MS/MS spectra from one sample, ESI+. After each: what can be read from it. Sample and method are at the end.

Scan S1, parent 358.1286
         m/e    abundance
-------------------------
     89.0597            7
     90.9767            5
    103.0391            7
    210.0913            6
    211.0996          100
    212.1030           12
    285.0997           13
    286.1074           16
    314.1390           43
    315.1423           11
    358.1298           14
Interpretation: Level 4: C19H20NO6+. RT 135 s.
Annotated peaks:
  89.0597 C4H9O2+
  103.0391 C4H7O3+
  210.0913 C14H12NO+
  211.0996 C14H13NO+•
  285.0997 C16H15NO4+•
  286.1074 C16H16NO4+ loss of C3H4O2
  314.1390 C18H20NO4+ loss of CO2
  358.1298 C19H20NO6+ precursor

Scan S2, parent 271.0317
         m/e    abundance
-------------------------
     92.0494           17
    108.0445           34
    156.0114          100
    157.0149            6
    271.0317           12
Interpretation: [M+H]+, C9H10N4O2S2, Cc1nnc(NS(=O)(=O)c2ccc(N)cc2)s1, sulfamethizole [level 2]. (Benzenoids / Benzene and substituted derivatives). RT 149 s.
Annotated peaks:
  92.0494 C6H6N+
  108.0445 C6H6NO+
  156.0114 C6H6NO2S+
  271.0317 C9H11N4O2S2+ precursor

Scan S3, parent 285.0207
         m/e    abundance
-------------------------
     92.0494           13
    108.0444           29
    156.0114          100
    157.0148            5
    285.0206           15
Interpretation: Composition C10H10ClN4O2S+; not identified further. Class: Benzene and substituted derivatives. (p = 1.00). RT 166 s.
Annotated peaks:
  92.0494 C6H6N+
  108.0444 C6H6NO+
  156.0114 C6H6NO2S+
  285.0206 C10H10ClN4O2S+ precursor

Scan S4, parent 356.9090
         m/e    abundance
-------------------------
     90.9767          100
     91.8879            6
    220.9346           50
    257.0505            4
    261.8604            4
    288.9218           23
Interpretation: No confident match or formula. RT 217 s.

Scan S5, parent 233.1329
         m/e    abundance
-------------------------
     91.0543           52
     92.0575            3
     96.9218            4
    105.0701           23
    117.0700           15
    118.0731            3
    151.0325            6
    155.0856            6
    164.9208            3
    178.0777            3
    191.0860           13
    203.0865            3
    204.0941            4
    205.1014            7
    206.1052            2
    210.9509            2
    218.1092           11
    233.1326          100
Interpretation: Composition C18H17+; not identified further. (p = 1.00). RT 225 s.
Annotated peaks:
  91.0543 C7H7+
  105.0701 C8H9+
  117.0700 C9H9+
  155.0856 C12H11+ loss of C6H6
  191.0860 C15H11+ loss of C3H6
  203.0865 C16H11+ loss of C2H6
  205.1014 C16H13+ loss of C2H4
  218.1092 C17H14+•
  233.1326 C18H17+ precursor

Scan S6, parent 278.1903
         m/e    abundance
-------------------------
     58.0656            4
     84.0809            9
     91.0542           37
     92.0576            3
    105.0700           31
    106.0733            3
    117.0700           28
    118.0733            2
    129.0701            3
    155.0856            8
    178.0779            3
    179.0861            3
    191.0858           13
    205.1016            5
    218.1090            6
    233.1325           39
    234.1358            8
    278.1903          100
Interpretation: [M+H]+, C20H23N, CN(C)CCC=C1c2ccccc2CCc2ccccc21, Amitriptyline [level 2]. RT 226 s.
Annotated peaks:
  58.0656 C3H8N+ dimethyliminium
  84.0809 C5H10N+
  91.0542 C7H7+ benzyl/tropylium
  105.0700 C8H9+
  117.0700 C9H9+
  129.0701 C10H9+
  155.0856 C12H11+
  179.0861 C14H11+ loss of C6H13N
  191.0858 C15H11+ loss of C5H13N
  205.1016 C16H13+ loss of C4H11N
  218.1090 C17H14+•
  233.1325 C18H17+ loss of C2H7N
  278.1903 C20H24N+ precursor

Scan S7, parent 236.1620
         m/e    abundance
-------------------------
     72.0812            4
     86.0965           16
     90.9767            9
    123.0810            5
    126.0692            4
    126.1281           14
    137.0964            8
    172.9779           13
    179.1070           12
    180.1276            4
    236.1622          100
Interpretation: Composition C12H23NNaO2+; not identified further. This ion alone may not settle the call. (p = 0.95). RT 228 s.
Annotated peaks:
  72.0812 C4H10N+
  86.0965 C5H12N+
  123.0810 C8H11O+
  126.1281 C8H16N+
  137.0964 C9H13O+ loss of C3H10NNaO
  236.1622 C12H23NNaO2+ precursor

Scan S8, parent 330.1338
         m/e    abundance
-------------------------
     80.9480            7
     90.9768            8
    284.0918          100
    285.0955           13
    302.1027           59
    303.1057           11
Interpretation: C18H20NO5+; most likely C18H19NO5 as [M+H]+. No structure assigned. (p = 0.97). RT 229 s.
Annotated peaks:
  284.0918 C16H14NO4+ loss of C2H6O
  302.1027 C16H16NO5+ loss of C2H4
